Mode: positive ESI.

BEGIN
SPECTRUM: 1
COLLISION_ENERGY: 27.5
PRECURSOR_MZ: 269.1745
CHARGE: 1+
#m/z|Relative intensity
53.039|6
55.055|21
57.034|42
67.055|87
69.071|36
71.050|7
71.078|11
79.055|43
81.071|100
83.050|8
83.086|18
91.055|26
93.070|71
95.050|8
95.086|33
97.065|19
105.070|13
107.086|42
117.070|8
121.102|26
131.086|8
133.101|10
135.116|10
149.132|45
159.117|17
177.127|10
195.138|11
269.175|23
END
Composition C15H25O4+; not identified further.

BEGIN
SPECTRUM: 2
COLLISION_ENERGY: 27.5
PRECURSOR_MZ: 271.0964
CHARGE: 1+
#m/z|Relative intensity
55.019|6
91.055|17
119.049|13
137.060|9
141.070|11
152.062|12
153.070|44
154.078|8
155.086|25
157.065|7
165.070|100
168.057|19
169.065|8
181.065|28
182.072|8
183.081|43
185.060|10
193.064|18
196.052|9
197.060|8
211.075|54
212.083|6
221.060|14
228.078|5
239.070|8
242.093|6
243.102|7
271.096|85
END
Likely formula C16H14O4 ([M+H]+, ion C16H15O4+).
Candidates for C16H14O4 [M+H]+, with the chance of each: COc1cc(C=Cc2ccc(O)c(C=O)c2)ccc1O, p=9%; COc1cc(C=Cc2ccc(O)cc2)cc(C=O)c1O (in silico), p=4%; not listed, p=87%

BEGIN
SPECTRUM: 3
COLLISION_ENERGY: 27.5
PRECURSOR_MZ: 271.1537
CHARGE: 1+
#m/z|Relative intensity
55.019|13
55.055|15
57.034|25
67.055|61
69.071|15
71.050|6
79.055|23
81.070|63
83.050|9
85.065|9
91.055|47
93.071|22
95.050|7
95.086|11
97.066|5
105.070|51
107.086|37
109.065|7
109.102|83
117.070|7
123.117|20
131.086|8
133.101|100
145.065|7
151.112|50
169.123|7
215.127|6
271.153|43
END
Composition C14H23O5+; not identified further.

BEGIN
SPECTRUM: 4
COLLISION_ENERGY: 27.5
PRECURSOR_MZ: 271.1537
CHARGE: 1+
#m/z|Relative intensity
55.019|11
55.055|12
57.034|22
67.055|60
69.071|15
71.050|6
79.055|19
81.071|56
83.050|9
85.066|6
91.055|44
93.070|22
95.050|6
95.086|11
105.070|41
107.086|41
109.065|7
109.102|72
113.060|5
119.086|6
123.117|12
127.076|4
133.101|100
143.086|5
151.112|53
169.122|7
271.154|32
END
Composition C14H23O5+; not identified further.

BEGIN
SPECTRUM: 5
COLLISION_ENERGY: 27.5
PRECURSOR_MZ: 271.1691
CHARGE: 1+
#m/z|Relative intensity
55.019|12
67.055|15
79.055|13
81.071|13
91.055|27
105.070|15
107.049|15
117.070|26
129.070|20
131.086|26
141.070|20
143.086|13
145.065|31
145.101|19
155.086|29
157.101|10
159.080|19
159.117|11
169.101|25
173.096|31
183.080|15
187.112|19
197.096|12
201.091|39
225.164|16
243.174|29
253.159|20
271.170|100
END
Composition C18H23O2+; not identified further.

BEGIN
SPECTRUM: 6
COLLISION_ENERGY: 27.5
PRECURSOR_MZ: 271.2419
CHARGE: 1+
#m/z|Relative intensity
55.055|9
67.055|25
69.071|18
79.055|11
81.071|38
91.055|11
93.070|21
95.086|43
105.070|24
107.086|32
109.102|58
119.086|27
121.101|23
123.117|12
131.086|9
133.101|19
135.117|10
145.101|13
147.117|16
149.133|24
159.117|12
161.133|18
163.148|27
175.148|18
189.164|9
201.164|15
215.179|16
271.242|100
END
Composition C20H31+; not identified further.

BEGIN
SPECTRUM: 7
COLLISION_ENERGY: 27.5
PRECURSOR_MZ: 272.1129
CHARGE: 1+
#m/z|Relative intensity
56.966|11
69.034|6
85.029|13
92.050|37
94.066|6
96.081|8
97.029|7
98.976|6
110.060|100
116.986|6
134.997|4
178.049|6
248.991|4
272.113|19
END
Fragments: 110.060 C6H8NO+, 96.081 C6H10N+, 92.050 C6H6N+, 85.029 C4H5O2+. Likely formula C12H17NO6 ([M+H]+, ion C12H18NO6+).

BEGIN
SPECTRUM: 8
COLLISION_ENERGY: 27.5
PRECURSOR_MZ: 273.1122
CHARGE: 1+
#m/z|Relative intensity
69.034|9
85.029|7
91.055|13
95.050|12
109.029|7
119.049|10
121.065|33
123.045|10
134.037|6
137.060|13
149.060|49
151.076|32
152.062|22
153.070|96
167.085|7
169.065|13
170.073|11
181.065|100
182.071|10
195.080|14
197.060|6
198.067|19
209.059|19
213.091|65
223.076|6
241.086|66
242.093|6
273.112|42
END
Likely formula C16H16O4 ([M+H]+, ion C16H17O4+). Likely class: Stilbenes.
Candidates for C16H16O4 [M+H]+, with the chance of each: 3,3'-dimethoxystilbene-4,4'-diol, COc1cc(C=Cc2ccc(O)c(OC)c2)ccc1O, p=9%; COc1ccc(C=Cc2ccc(OC)c(O)c2)cc1O, p=7%; not listed, p=84%

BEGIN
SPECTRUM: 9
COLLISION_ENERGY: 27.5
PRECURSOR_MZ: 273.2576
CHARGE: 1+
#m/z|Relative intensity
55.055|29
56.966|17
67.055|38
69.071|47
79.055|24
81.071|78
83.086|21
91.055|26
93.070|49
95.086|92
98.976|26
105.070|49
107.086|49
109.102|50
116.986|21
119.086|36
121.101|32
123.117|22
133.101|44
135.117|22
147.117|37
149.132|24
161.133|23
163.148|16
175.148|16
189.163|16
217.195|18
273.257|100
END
Composition C20H33+; not identified further.

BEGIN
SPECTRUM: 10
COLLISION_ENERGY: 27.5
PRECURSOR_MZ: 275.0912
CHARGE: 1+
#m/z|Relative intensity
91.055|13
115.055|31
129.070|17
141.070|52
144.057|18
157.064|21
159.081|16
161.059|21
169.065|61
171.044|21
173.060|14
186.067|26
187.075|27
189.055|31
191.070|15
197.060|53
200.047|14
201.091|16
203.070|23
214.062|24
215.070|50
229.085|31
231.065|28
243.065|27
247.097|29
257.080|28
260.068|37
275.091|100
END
Fragments: 215.070 C13H11O3+, 197.060 C13H9O2+, 169.065 C12H9O+, 141.070 C11H9+. Best formula C15H14O5 as [M+H]+; not identified further.

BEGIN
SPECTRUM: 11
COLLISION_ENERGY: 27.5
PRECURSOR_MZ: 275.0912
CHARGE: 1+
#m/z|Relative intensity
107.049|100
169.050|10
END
Fragment formulas: 169.050 C8H9O4+, 107.049 C7H7O+. C15H14O5, seen as [M+H]+; assigned to phloretin, O=C(CCc1ccc(O)cc1)c1c(O)cc(O)cc1O. Likely class: Linear 1,3-diarylpropanoids.
Candidates for C15H14O5 [M+H]+, with the chance of each: phloretin, O=C(CCc1ccc(O)cc1)c1c(O)cc(O)cc1O, p=93%; not listed, p=7%

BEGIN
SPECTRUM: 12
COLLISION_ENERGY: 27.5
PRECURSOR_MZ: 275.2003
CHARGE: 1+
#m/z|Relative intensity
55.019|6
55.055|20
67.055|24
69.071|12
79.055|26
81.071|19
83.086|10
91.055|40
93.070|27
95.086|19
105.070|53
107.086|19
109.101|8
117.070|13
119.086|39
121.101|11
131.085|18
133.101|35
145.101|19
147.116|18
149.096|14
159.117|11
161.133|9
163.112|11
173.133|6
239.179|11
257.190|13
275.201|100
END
Peaks explained: 119.086 C9H11+, 105.070 C8H9+, 91.055 C7H7+. Composition C18H27O2+; not identified further. Likely class: Fatty Acyls.

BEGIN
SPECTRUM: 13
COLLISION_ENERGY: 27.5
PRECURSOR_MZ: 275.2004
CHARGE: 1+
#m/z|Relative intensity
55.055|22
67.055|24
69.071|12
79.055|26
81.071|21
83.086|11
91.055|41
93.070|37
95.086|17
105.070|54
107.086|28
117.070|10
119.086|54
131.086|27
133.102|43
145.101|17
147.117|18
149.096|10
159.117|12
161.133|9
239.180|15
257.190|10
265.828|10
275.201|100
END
Composition C18H27O2+; not identified further. Likely class: Fatty Acyls.

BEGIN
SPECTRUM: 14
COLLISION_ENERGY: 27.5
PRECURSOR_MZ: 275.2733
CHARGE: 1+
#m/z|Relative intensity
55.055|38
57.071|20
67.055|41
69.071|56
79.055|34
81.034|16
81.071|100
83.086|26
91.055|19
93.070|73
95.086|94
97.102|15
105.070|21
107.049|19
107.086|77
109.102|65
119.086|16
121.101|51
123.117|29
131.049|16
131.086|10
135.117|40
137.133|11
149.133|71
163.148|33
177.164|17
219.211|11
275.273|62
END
Composition C20H35+; not identified further.

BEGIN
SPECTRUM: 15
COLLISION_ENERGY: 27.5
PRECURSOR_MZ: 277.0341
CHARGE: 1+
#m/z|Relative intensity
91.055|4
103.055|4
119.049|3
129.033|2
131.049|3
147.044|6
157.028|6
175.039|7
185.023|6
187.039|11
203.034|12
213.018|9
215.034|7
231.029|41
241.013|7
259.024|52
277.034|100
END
Fragment formulas: 259.024 C13H7O6+, 231.029 C12H7O5+, 203.034 C11H7O4+. Likely formula C13H8O7 ([M+H]+, ion C13H9O7+).
Candidates for C13H8O7 [M+H]+, with the chance of each: urolithin M5, O=c1oc2c(O)c(O)ccc2c2c(O)c(O)c(O)cc12, p=9%; O=C(O)c1cc(O)c2c3c(c(O)cc(O)c13)COC2=O (in silico), p=4%; not listed, p=87%

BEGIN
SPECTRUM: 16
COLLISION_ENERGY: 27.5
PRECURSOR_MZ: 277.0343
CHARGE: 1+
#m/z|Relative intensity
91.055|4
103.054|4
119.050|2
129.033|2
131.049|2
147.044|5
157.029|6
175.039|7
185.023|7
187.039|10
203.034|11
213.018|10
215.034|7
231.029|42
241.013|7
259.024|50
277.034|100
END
Likely formula C13H8O7 ([M+H]+, ion C13H9O7+).
Candidates for C13H8O7 [M+H]+, with the chance of each: urolithin M5, O=c1oc2c(O)c(O)ccc2c2c(O)c(O)c(O)cc12, p=9%; O=C(O)c1cc(O)c2c3c(c(O)cc(O)c13)COC2=O (in silico), p=4%; not listed, p=87%

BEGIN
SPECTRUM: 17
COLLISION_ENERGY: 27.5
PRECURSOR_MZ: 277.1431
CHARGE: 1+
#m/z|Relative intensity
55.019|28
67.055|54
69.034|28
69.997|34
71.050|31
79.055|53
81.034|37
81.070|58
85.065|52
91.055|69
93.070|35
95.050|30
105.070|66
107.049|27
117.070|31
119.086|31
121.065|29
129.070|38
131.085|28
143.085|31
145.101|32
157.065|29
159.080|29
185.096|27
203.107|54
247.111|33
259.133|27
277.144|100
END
Composition C16H21O4+; not identified further.

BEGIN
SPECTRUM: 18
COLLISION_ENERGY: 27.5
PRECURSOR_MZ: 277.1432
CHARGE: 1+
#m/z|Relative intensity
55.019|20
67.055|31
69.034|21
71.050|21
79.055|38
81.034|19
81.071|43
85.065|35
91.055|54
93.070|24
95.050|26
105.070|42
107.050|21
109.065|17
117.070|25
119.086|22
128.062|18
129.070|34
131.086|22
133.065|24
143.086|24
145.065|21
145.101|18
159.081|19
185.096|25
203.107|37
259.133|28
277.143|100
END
Composition C16H21O4+; not identified further.

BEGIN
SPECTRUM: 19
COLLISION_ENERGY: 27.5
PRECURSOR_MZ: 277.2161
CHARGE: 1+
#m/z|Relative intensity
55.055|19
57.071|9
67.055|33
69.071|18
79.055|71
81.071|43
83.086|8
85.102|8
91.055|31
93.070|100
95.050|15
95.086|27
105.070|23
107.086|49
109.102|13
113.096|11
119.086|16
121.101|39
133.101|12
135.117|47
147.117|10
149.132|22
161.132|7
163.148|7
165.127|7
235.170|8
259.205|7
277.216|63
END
Peaks explained: 135.117 C10H15+, 121.101 C9H13+, 107.086 C8H11+, 93.070 C7H9+, 81.071 C6H9+, 79.055 C6H7+. Composition C18H29O2+; not identified further. Likely class: Fatty Acyls.

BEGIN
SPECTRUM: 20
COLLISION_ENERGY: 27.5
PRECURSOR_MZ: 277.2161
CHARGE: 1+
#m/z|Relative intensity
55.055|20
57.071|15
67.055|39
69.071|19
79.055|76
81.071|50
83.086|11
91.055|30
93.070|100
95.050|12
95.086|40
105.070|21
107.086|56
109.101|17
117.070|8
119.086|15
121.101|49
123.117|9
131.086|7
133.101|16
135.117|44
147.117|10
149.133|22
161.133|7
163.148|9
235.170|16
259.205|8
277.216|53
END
Composition C18H29O2+; not identified further.

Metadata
Study organism: Triadica sebifera
Instrument: Q Exactive
Study: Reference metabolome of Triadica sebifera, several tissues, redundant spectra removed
